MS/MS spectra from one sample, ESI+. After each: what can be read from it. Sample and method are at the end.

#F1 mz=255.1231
133.1010 1.000 <C10H13+>; 105.0692 0.651 <C8H9+>; 145.1007 0.438 <C11H13+>; 213.0657 0.373; 91.0536 0.282 <C7H7+>; 131.0853 0.222 <C10H11+>;
117.0692 0.194 <C9H9+>; 43.0172 0.181 <C2H3O+>; 55.0535 0.167 <C4H7+>; 93.0693 0.157 <C7H9+>; 121.1018 0.149 <C9H13+>; 173.0968 0.121;
55.0174 0.114 <C3H3O+>; 81.0693 0.113 <C6H9+>; 95.0856 0.079 <C7H11+>; 145.0640 0.075 <C10H9O+>; 201.0904 0.069 <C13H13O2+>; 109.0271 0.065 <C6H5O2+>
Call: Ion C13H19O5+, likely [M+H]+ of C13H18O5; structure open. RT 3.1 min.

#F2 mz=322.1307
186.0915 1.000 <C12H12NO+>; 120.0803 0.352 <C8H10N+>; 258.1123 0.319 <C15H16NO3+>; 204.1019 0.303 <C12H14NO2+>; 158.0972 0.183; 250.1075 0.161 <C13H16NO4+>;
111.0433 0.149 <C6H7O2+>; 166.0865 0.120 <C9H12NO2+>; 232.0959 0.094 <C13H14NO3+>; 91.0530 0.091 <C7H7+>; 73.0276 0.090 <C3H5O2+>; 139.0370 0.075;
45.0328 0.063 <C2H5O+>; 212.1056 0.046 <C14H14NO+>; 240.1004 0.041 <C15H14NO2+>; 130.0657 0.033; 55.0172 0.032; 304.1174 0.029
Call: Ion C16H20NO6+, likely [M+H]+ of C16H19NO6; structure open. RT 3.2 min.

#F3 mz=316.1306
146.0595 1.000 <C9H8NO+>; 118.0642 0.710 <C8H8N+>; 84.0434 0.608 <C4H6NO+>; 132.0800 0.542 <C9H10N+>; 130.0646 0.443 <C9H8N+>; 159.0905 0.442 <C10H11N2+>;
144.0807 0.336 <C10H10N+>; 115.0541 0.257 <C9H7+>; 170.0574 0.216 <C8H10O4+•>; 56.9646 0.189; 188.0704 0.132 <C11H10NO2+>; 139.0490 0.117 <C6H7N2O2+>;
131.0688 0.111; 143.0735 0.111 <C10H9N+•>; 182.0852 0.100; 225.0775 0.093; 132.0439 0.079 <C8H6NO+>; 117.0695 0.077 <C9H9+>
Call: Ion C16H18N3O4+, likely [M+H]+ of C16H17N3O4; structure open. RT 3.2 min.
Chance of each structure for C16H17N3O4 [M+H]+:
- PyroGlu-Trp, O=C1CCC(C(=O)NC(Cc2c[nH]c3ccccc23)C(=O)O)N1 (45%)
- other (55%)

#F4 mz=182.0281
51.0221 1.000 <C4H3+>; 86.0053 0.705 <C3H4NS+>; 79.0169 0.533 <C5H3O+>; 58.9936 0.479 <C2H3S+>; 124.0207 0.451 <C6H6NS+>; 136.0213 0.417 <C7H6NS+>;
78.0334 0.374 <C5H4N+>; 111.9846 0.354 <C4H2NOS+>; 41.0377 0.337 <C3H5+>; 164.0154 0.244 <C8H6NOS+>; 56.9779 0.223; 123.0121 0.201 <C6H5NS+•>;
98.0051 0.125 <C4H4NS+>; 80.0495 0.122 <C5H6N+>; 57.9864 0.116; 131.0333 0.099; 97.0106 0.097 <C5H5S+>; 69.0332 0.097 <C4H5O+>
Call: The ion is C8H8NO2S+. RT 3.3 min.

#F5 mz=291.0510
174.0315 1.000 <C10H6O3+•>; 202.0267 0.720 <C11H6O4+•>; 43.0170 0.648 <C2H3O+>; 175.0373 0.584 <C10H7O3+>; 231.0283 0.469 <C12H7O5+>; 91.0533 0.443 <C7H7+>;
143.0482 0.431 <C10H7O+>; 233.0076 0.391; 173.0583 0.374 <C11H9O2+>; 227.0365 0.315; 203.0334 0.289 <C11H7O4+>; 153.0179 0.260 <C7H5O4+>;
171.0449 0.241; 145.0631 0.222; 115.0549 0.222 <C9H7+>; 68.9971 0.207 <C3HO2+>; 245.0456 0.198; 119.0485 0.188 <C8H7O+>
Call: The ion is C14H11O7+. RT 3.3 min.

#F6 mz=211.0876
116.0498 1.000 <C8H6N+>; 89.0387 0.734 <C7H5+>; 144.0446 0.380 <C9H6NO+>; 77.0384 0.331 <C6H5+>; 183.0677 0.309 <C12H9NO+•>; 70.0636 0.266;
156.0790 0.231; 169.0757 0.225 <C11H9N2+>; 92.0484 0.220 <C6H6N+>; 167.0732 0.168 <C12H9N+•>; 129.0702 0.161 <C10H9+>; 41.0383 0.116 <C3H5+>;
72.0431 0.116 <C3H6NO+>; 211.0881 0.114 <C13H11N2O+ precursor>; 92.0609 0.099; 155.0733 0.087; 139.0531 0.084 <C11H7+>; 65.0389 0.081 <C5H5+>
Call: Ion C13H11N2O+, likely [M+H]+ of C13H10N2O; structure open. RT 3.6 min.
Chance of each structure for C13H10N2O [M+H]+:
- Penicinoline E, O=c1cc(-c2ccc[nH]2)[nH]c2ccccc12 (41%)
- O=c1c(-c2ccc[nH]2)c[nH]c2ccccc12 (in silico) (4%)
- other (55%)

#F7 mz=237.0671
154.0648 1.000 <C11H8N+>; 127.0536 0.580 <C10H7+>; 181.0755 0.375 <C12H9N2+>; 182.0602 0.374 <C12H8NO+>; 77.0384 0.293 <C6H5+>; 191.0603 0.231 <C13H7N2+>;
237.0659 0.225 <C14H9N2O2+ precursor>; 169.0759 0.211; 164.0493 0.175; 128.0487 0.157 <C9H6N+>; 208.0631 0.134 <C13H8N2O+•>; 153.0578 0.093;
105.0441 0.091 <C6H5N2+>; 179.0605 0.080 <C12H7N2+>; 78.0338 0.077 <C5H4N+>; 180.0674 0.070; 89.0383 0.063 <C7H5+>; 140.0493 0.059 <C10H6N+>
Call: The ion is C14H9N2O2+. RT 3.6 min.

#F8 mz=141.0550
67.0536 1.000 <C5H7+>; 85.0284 0.643 <C4H5O2+>; 41.0379 0.485 <C3H5+>; 57.0328 0.399 <C3H5O+>; 113.0584 0.333 <C6H9O2+>; 71.0490 0.249 <C4H7O+>;
95.0485 0.185 <C6H7O+>; 43.0168 0.174 <C2H3O+>; 81.0326 0.112 <C5H5O+>; 55.0538 0.108 <C4H7+>; 55.0174 0.067 <C3H3O+>; 83.0483 0.067 <C5H7O+>;
77.0384 0.060 <C6H5+>; 56.9431 0.053; 62.9804 0.050; 97.0281 0.044 <C5H5O2+>; 65.0392 0.037; 69.0314 0.035
Call: Ion C7H9O3+, likely [M+H]+ of C7H8O3; structure open. RT 3.6 min.

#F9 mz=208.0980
105.0694 1.000 <C8H9+>; 148.0756 0.474 <C9H10NO+>; 43.0170 0.285 <C2H3O+>; 130.0654 0.109 <C9H8N+>; 77.0384 0.041 <C6H5+>; 84.9590 0.031;
166.9588 0.020; 103.0523 0.020; 122.9682 0.013; 106.0600 0.013; 105.0975 0.013; 180.9198 0.013;
87.0065 0.010; 54.0348 0.010
Call: Ion C11H14NO3+, likely [M+H]+ of C11H13NO3; structure open. RT 3.7 min.
Chance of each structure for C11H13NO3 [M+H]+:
- methyl 2-oxo-2-(2-phenylethylamino)acetate, COC(=O)C(=O)NCCc1ccccc1 (22%)
- 3-oxo-3-(2-phenylethylamino)propanoic acid, O=C(O)CC(=O)NCCc1ccccc1 (in silico) (14%)
- other (64%)

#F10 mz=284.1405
284.1397 1.000 <C16H18N3O2+ precursor>; 130.0654 0.815 <C9H8N+ indolylmethyl (quinolinium)>; 132.0798 0.176 <C9H10N+ from *Cc1c[nH]c2ccccc12>; 125.0696 0.069 <C6H9N2O+>; 159.0926 0.052; 164.0179 0.036;
180.0423 0.034; 60.0804 0.028; 238.1090 0.027; 243.0802 0.027; 170.0621 0.024; 153.0648 0.016 <C7H9N2O2+ from *C1NC(=O)C2CCCN2C1=O>;
152.0553 0.015; 267.1115 0.013; 200.0361 0.008; 240.0502 0.008
Call: C16H17N3O2, seen as [M+H]+. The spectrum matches cyclo(L-Trp-L-Pro), O=C1NC(Cc2c[nH]c3ccccc23)C(=O)N2CCCC12 (MSI level 2). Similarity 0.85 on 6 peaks. RT 3.7 min.

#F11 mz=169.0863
169.0857 1.000 <C9H13O3+ precursor>; 95.0850 0.990 <C7H11+>; 67.0535 0.449 <C5H7+>; 43.0170 0.281 <C2H3O+>; 55.0536 0.182 <C4H7+>; 123.0798 0.173 <C8H11O+>;
154.0616 0.135; 126.0674 0.133; 85.0641 0.129 <C5H9O+>; 91.0534 0.096 <C7H7+>; 93.0690 0.088 <C7H9+>; 123.0102 0.055;
77.0381 0.053 <C6H5+>; 70.0635 0.049; 113.0955 0.046 <C7H13O+>; 124.0072 0.043; 69.0689 0.036 <C5H9+>; 83.0124 0.036 <C4H3O2+>
Call: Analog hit: 4-hydroxy-3,5,6-trimethyl-2H-pyran-2-one | Cc1oc(=O)c(C)c(O)c1C | [M+H]+ | delta +14.0157 | +CH2. Formula C9H12O3, [M+H]+. Probably one more CH2 (methylated form or homolog); the site is not known. The link is tentative. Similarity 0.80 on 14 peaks. RT 3.7 min.

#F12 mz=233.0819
43.0168 1.000 <C2H3O+>; 77.0388 0.774 <C6H5+>; 107.0478 0.626 <C7H7O+>; 151.0398 0.584; 191.0696 0.371 <C11H11O3+>; 123.0441 0.299 <C7H7O2+>;
81.0698 0.201 <C6H9+>; 53.0008 0.141; 67.0162 0.137; 95.0491 0.123 <C6H7O+>; 163.0765 0.121; 68.9960 0.120 <C3HO2+>;
55.0173 0.119 <C3H3O+>; 190.0650 0.106; 149.0228 0.104 <C8H5O3+>; 109.0275 0.094 <C6H5O2+>; 91.0533 0.092 <C7H7+>; 81.0325 0.090 <C5H5O+>
Call: Ion C13H13O4+, likely [M+H]+ of C13H12O4; structure open. RT 3.7 min.

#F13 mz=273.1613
188.0706 1.000 <C11H10NO2+>; 146.0596 0.478 <C9H8NO+>; 114.0899 0.224 <C6H12NO+>; 72.0797 0.219 <C4H10N+>; 69.0688 0.205 <C5H9+>; 130.0647 0.201 <C9H8N+>;
43.0166 0.193 <C2H3O+>; 256.1333 0.190 <C16H18NO2+>; 159.0899 0.160; 231.0279 0.156; 200.0684 0.147; 57.0322 0.141 <C3H5O+>;
194.0976 0.139; 210.1270 0.131 <C15H16N+>; 132.0818 0.124; 229.0490 0.123; 169.0885 0.105 <C12H11N+•>; 123.0429 0.099 <C7H7O2+>
Call: Ion C16H21N2O2+, likely [M+H]+ of C16H20N2O2; structure open. RT 3.8 min.
Chance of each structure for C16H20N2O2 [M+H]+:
- 3-(1H-indol-3-yl)-2-(3-methylbut-2-enylamino)propanoic acid, CC(C)=CCNC(Cc1c[nH]c2ccccc12)C(=O)O (24%)
- R-n-dmat, C=CC(C)(C)n1cc(CC(N)C(=O)O)c2ccccc21 (5%)
- other (71%)

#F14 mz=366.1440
269.0918 1.000 <C15H13N2O3+>; 138.0522 0.753 <C5H9NNaO2+>; 366.1424 0.631 <C18H21N3NaO4+ precursor>; 234.1321 0.495; 294.0869 0.357; 313.0717 0.302;
143.0941 0.261; 292.2017 0.242; 205.0728 0.240 <C12H10N2Na+>; 251.0803 0.215 <C15H11N2O2+>; 320.1636 0.205; 229.0723 0.171 <C14H10N2Na+>;
250.1125 0.144; 268.2029 0.129; 168.9992 0.114; 204.0644 0.091 <C11H10NO3+>; 182.0835 0.066; 251.1023 0.051
Call: Ion C18H21N3NaO4+, likely [M+Na]+ of C18H21N3O4; structure open. Class: Carboxylic acids and derivatives. Another ion of the same compound would help confirm this. RT 3.8 min.

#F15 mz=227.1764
86.0961 1.000 <C5H12N+>; 154.1588 0.292 <C10H20N+>; 114.0903 0.188 <C6H12NO+>; 69.0690 0.086 <C5H9+>; 71.0853 0.052 <C5H11+>; 126.0912 0.045 <C7H12NO+>;
167.0606 0.044; 72.0444 0.043 <C3H6NO+>; 182.1538 0.036; 199.1780 0.034; 98.0961 0.027; 41.0376 0.023;
84.0805 0.022; 227.1772 0.022 <C12H23N2O2+ precursor>; 97.0651 0.019; 209.0711 0.019; 95.0834 0.017; 154.0642 0.016
Call: The ion is C12H23N2O2+. RT 3.9 min.

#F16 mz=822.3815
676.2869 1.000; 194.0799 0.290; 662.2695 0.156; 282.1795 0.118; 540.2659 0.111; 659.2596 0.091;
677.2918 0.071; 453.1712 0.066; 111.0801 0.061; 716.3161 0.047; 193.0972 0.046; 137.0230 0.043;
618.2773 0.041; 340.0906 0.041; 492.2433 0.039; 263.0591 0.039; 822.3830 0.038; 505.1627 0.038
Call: Not annotated. RT 3.9 min.

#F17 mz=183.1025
95.0844 1.000 <C7H11+>; 137.0954 0.499 <C9H13O+>; 93.0698 0.482 <C7H9+>; 69.0332 0.274 <C4H5O+>; 97.9690 0.210; 109.0997 0.151 <C8H13+>;
119.0845 0.145 <C9H11+>; 43.0169 0.125 <C2H3O+>; 147.0801 0.107 <C10H11O+>; 113.0586 0.106 <C6H9O2+>; 67.0533 0.085 <C5H7+>; 85.0283 0.078 <C4H5O2+>;
100.9305 0.072; 107.0865 0.067; 55.0534 0.065 <C4H7+>; 91.0532 0.061 <C7H7+>; 81.0688 0.047 <C6H9+>; 73.0628 0.046
Call: Ion C10H15O3+, likely [M+H]+ of C10H14O3; structure open. RT 4.0 min.

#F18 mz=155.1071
95.0845 1.000 <C7H11+>; 67.0531 0.464 <C5H7+>; 41.0385 0.283 <C3H5+>; 99.0432 0.198 <C5H7O2+>; 124.9651 0.186; 71.0501 0.177;
93.0691 0.162 <C7H9+>; 43.0177 0.160 <C2H3O+>; 109.1024 0.150; 137.0947 0.149 <C9H13O+>; 55.0537 0.135 <C4H7+>; 113.9638 0.098;
79.0535 0.084 <C6H7+>; 127.0291 0.061; 126.0337 0.043; 55.0634 0.038; 59.0489 0.029; 91.0532 0.025
Call: The ion is C9H15O2+. RT 4.0 min.

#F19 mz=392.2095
110.0703 1.000 <C5H8N3+>; 130.0650 0.897 <C9H8N+>; 122.0699 0.647 <C6H8N3+>; 195.0854 0.455; 196.1113 0.418 <C14H14N+>; 183.1042 0.341 <C13H13N+•>;
170.0600 0.295 <C11H8NO+>; 198.1259 0.273 <C14H16N+>; 41.0383 0.246 <C3H5+>; 167.0906 0.239; 156.0806 0.222 <C11H10N+>; 108.0786 0.222;
150.0643 0.200; 159.0934 0.186; 227.9886 0.186; 332.1395 0.184; 182.0610 0.155; 220.1690 0.153
Call: [M+H]+ of C22H25N5O2. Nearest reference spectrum Roquefortine D, C=CC(C)(C)C12CC3C(=O)NC(Cc4cnc[nH]4)C(=O)N3C1Nc1ccccc12; the fit is partial, so an isomer is as likely. RT 4.0 min.

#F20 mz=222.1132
82.0650 1.000 <C5H8N+>; 138.0544 0.979 <C7H8NO2+>; 110.0589 0.945 <C6H8NO+>; 94.0648 0.812 <C6H8N+>; 67.0535 0.530 <C5H7+>; 148.1116 0.428 <C10H14N+>;
92.0485 0.339 <C6H6N+>; 113.0588 0.260 <C6H9O2+>; 134.0965 0.154 <C9H12N+>; 43.0174 0.100 <C2H3O+>; 194.1173 0.098 <C11H16NO2+>; 85.0637 0.096 <C5H9O+>;
42.0326 0.071 <C2H4N+>; 108.0800 0.066 <C7H10N+>; 120.0803 0.063 <C8H10N+>; 73.0277 0.061 <C3H5O2+>; 91.9790 0.060; 78.0328 0.060 <C5H4N+>
Call: Ion C12H16NO3+, likely [M+H]+ of C12H15NO3; structure open. RT 4.1 min.

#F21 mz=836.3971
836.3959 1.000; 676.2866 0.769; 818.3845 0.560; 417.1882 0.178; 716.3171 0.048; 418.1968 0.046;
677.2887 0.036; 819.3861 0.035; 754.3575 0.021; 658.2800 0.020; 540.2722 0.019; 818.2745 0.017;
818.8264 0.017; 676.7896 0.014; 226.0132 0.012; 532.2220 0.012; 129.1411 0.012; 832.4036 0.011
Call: Not annotated. RT 4.2 min.

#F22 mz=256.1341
69.0689 1.000 <C5H9+>; 41.0380 0.929 <C3H5+>; 91.0531 0.393 <C7H7+>; 181.0895 0.319; 167.0732 0.302 <C12H9N+•>; 81.0325 0.292 <C5H5O+>;
55.0537 0.248 <C4H7+>; 118.0635 0.211; 106.0351 0.203; 185.0572 0.184; 127.0534 0.174 <C10H7+>; 66.9853 0.173;
154.0710 0.173; 167.0854 0.169 <C13H11+>; 196.1109 0.136 <C14H14N+>; 143.0728 0.133 <C10H9N+•>; 138.0237 0.119; 168.0794 0.116
Call: Ion formula probably C16H18NO2+. RT 4.3 min.

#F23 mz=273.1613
69.0691 1.000 <C5H9+>; 256.1334 0.868 <C16H18NO2+>; 146.0598 0.663 <C9H8NO+>; 188.0702 0.443 <C11H10NO2+>; 214.1234 0.228 <C14H16NO+>; 200.0705 0.117 <C12H10NO2+>;
130.0654 0.097 <C9H8N+>; 159.0910 0.093 <C10H11N2+>; 41.0386 0.091 <C3H5+>; 217.0972 0.088 <C12H13N2O2+>; 210.1270 0.080 <C15H16N+>; 118.0647 0.075 <C8H8N+>;
212.1054 0.060 <C14H14NO+>; 196.1123 0.058 <C14H14N+>; 154.0644 0.054 <C11H8N+>; 170.0592 0.049 <C11H8NO+>; 143.0750 0.048; 67.0538 0.045 <C5H7+>
Call: Ion C16H21N2O2+, likely [M+H]+ of C16H20N2O2; structure open. Class: Indoles and derivatives. RT 4.3 min.
Chance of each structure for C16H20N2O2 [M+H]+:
- 2-amino-3-[1-(3-methylbut-2-enyl)indol-3-yl]propanoic acid, CC(C)=CCn1cc(CC(N)C(=O)O)c2ccccc21 (5%)
- CC(C)=CCc1cccc2[nH]cc(CC(N)C(=O)O)c12 (4%)
- 7-(3-methylbut-2-enyl)-tryptophan, CC(C)=CCc1cccc2c(CC(N)C(=O)O)c[nH]c12 (3%)
- R-n-dmat, C=CC(C)(C)n1cc(CC(N)C(=O)O)c2ccccc21 (3%)
- other (85%)

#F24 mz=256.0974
180.0803 1.000 <C13H10N+>; 165.0692 0.760 <C13H9+>; 167.0732 0.632 <C12H9N+•>; 115.0537 0.467 <C9H7+>; 128.0598 0.201; 182.0972 0.196;
91.0552 0.170; 156.0804 0.164 <C11H10N+>; 181.0874 0.161 <C13H11N+•>; 191.0722 0.152 <C14H9N+•>; 152.0631 0.152; 79.0538 0.136 <C6H7+>;
130.0716 0.130; 151.0529 0.124 <C12H7+>; 182.0787 0.118; 154.0645 0.118 <C11H8N+>; 209.0831 0.117 <C14H11NO+•>; 117.0691 0.114 <C9H9+>
Call: Ion C15H14NO3+, likely [M+H]+ of C15H13NO3; structure open. RT 4.4 min.
Chance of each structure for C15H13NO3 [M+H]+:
- Amfenac, Nc1c(CC(=O)O)cccc1C(=O)c1ccccc1 (48%)
- O=Cc1ccc2n1C(Cc1ccccc1)C(=O)OC2 (9%)
- 3-(2-phenylethyl)-4H-furo[3,2-b]pyrrole-5-carboxylic acid, O=C(O)c1cc2occ(CCc3ccccc3)c2[nH]1 (4%)
- O=C(O)Cc1cc2c([nH]1)C(=O)c1ccccc1CC2 (3%)
- other (36%)

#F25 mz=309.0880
309.0872 1.000 <C17H13N2O4+ precursor>; 291.0767 0.742 <C17H11N2O3+>; 263.0825 0.358; 291.0502 0.014; 273.0391 0.011; 248.0830 0.008
Call: Ion C17H13N2O4+, likely [M+H]+ of C17H12N2O4; structure open. RT 4.4 min.
Chance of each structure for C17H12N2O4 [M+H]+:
- Flazin, O=C(O)c1cc2c([nH]c3ccccc32)c(-c2ccc(CO)o2)n1 (43%)
- Chaetominedione, O=c1[nH]c(=O)c(-c2ccc(CO)o2)c2[nH]c3ccccc3cc1-2 (8%)
- O=C(O)CN1C(=O)c2ccccc2N2C(=O)c3ccccc3C12 (4%)
- other (45%)

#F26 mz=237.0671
237.0661 1.000 <C14H9N2O2+ precursor>; 181.0763 0.243 <C12H9N2+>; 209.0712 0.149 <C13H9N2O+>; 193.0750 0.144 <C13H9N2+>; 154.0648 0.128 <C11H8N+>; 133.9099 0.020;
182.0603 0.019 <C12H8NO+>; 127.0544 0.016 <C10H7+>; 192.0680 0.016; 170.0240 0.014; 55.9338 0.011; 170.0578 0.011;
219.0540 0.011; 191.0572 0.010; 153.0576 0.008; 210.0525 0.006; 114.0337 0.006
Call: The ion is C14H9N2O2+. RT 4.4 min.

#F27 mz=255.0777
154.0649 1.000 <C11H8N+>; 181.0758 0.714 <C12H9N2+>; 127.0533 0.260 <C10H7+>; 237.0660 0.179 <C14H9N2O2+>; 209.0713 0.133 <C13H9N2O+>; 114.0337 0.117;
192.0677 0.110 <C13H8N2+•>; 166.0652 0.108 <C12H8N+>; 193.0756 0.101 <C13H9N2+>; 128.0489 0.072 <C9H6N+>; 182.0604 0.069 <C12H8NO+>; 170.0230 0.060;
139.0532 0.051 <C11H7+>; 179.0606 0.048 <C12H7N2+>; 167.0608 0.044 <C11H7N2+>; 78.0335 0.042 <C5H4N+>; 146.0237 0.036; 153.0576 0.035
Call: Ion C14H11N2O3+, likely [M+H]+ of C14H10N2O3; structure open. RT 4.5 min.
Chance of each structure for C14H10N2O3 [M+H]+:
- 4-oxo-7-pyrrol-1-yl-1H-quinoline-3-carboxylic acid, O=C(O)c1c[nH]c2cc(-n3cccc3)ccc2c1=O (16%)
- 4-oxo-2-(1H-pyrrol-2-yl)-3H-quinoline-3-carboxylic acid, O=C(O)C1C(=O)c2ccccc2N=C1c1ccc[nH]1 (13%)
- 1-oxo-4-(1H-pyrrol-2-yl)-2H-isoquinoline-3-carboxylic acid, O=C(O)c1[nH]c(=O)c2ccccc2c1-c1ccc[nH]1 (5%)
- 2-oxo-7-pyrrol-1-yl-1H-quinoline-3-carboxylic acid, O=C(O)c1cc2ccc(-n3cccc3)cc2[nH]c1=O (4%)
- O=C1Nc2ccccc2C1=Cc1cc(C(=O)O)c[nH]1 (3%)
- other (59%)

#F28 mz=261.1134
261.1125 1.000 <C15H17O4+ precursor>; 139.0383 0.635 <C7H7O3+>; 81.0330 0.317 <C5H5O+>; 183.0647 0.228 <C9H11O4+>; 231.1012 0.221 <C14H15O3+>; 79.0535 0.219 <C6H7+>;
183.0805 0.187 <C13H11O+>; 205.0835 0.176; 233.1147 0.173 <C14H17O3+>; 161.0965 0.169 <C11H13O+>; 217.0834 0.167; 155.0721 0.163;
151.0761 0.142; 91.0529 0.140 <C7H7+>; 173.0955 0.136 <C12H13O+>; 195.0674 0.134; 180.0786 0.128 <C10H12O3+•>; 125.0232 0.128 <C6H5O3+>
Call: The ion is C15H17O4+. RT 4.5 min.

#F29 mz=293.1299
127.0533 1.000 <C10H7+>; 81.0445 0.802 <C4H5N2+>; 199.0866 0.697 <C12H11N2O+>; 144.0808 0.656 <C10H10N+>; 154.0649 0.636 <C11H8N+>; 145.0630 0.594;
91.0534 0.570 <C7H7+>; 107.0487 0.472 <C7H7O+>; 117.0700 0.452 <C9H9+>; 115.0540 0.342 <C9H7+>; 172.0757 0.324 <C11H10NO+>; 67.0535 0.320 <C5H7+>;
55.0535 0.286 <C4H7+>; 69.0692 0.274 <C5H9+>; 120.0443 0.251 <C7H6NO+>; 55.0176 0.238 <C3H3O+>; 155.0866 0.237; 41.0384 0.202 <C3H5+>
Call: Ion C18H17N2O2+, likely [M+H]+ of C18H16N2O2; structure open. RT 4.6 min.
Chance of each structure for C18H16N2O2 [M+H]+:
- 4-({5-[(4-hydroxyphenyl)methyl]pyrazin-2-yl}methyl)phenol, Oc1ccc(Cc2cnc(Cc3ccc(O)cc3)cn2)cc1 (44%)
- other (56%)

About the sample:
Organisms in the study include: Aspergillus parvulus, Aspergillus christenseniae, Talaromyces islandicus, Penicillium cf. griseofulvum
Instrument: 6545 Q-TOF LC/MS
Title: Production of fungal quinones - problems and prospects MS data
Tags: Penicillium, quinones, toluquinone, terreic acid, anthraquinones
